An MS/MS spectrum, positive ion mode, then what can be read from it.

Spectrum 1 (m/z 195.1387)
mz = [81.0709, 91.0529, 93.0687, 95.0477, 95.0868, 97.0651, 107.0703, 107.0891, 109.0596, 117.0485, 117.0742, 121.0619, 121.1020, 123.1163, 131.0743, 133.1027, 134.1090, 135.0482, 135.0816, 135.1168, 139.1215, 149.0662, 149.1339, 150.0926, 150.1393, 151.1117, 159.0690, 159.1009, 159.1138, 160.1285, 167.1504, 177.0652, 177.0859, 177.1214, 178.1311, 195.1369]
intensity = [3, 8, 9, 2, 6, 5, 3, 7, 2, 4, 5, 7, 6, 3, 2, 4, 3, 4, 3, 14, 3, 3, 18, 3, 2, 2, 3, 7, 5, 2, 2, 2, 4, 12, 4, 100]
ann = ["C6H9+", "C7H7+", "C7H9+", "C6H7O+", "C7H11+", "C6H9O+ (C6H10O lost)", "", "", "", "", "", "", "C9H13+ (C3H6O2 lost)", "C9H15+ (C3H4O2 lost)", "", "C10H13+ (C2H6O2 lost)", "", "", "C9H11O+ (C3H8O lost)", "C10H15+ (C2H4O2 lost)", "", "", "C11H17+ (CH2O2 lost)", "", "", "C10H15O+ (C2H4O lost)", "", "", "", "", "", "", "", "", "", "precursor"]
Annotation?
The ion is C12H19O2+. RT 319 s.
Chance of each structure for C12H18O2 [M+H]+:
  3a-butyl-3,4,5,7a-tetrahydro-1-benzofuran-2-one, CCCCC12CCC=CC1OC(=O)C2, p=9%
  Cnidilide, CCCCC1OC(=O)C2C=CCCC12, p=3%
  C=C(C)C1CC=C(C)C(OC(C)=O)C1, p=3%
  8-[(Z)-pent-2-enyl]-2-oxabicyclo[3.2.1]octan-3-one, CCC=CCC1C2CCC1OC(=O)C2, p=3%
  not listed, p=82%

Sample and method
Species: Homo sapiens
Mass spectrometer: maXis
Study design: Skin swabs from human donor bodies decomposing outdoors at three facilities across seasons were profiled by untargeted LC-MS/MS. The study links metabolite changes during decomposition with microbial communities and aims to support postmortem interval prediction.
Clinical group: deceased
Method: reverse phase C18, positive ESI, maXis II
Material: skin swab
Treatment: decomposition of donor body outdoors
Extract: 80% methanol
Project: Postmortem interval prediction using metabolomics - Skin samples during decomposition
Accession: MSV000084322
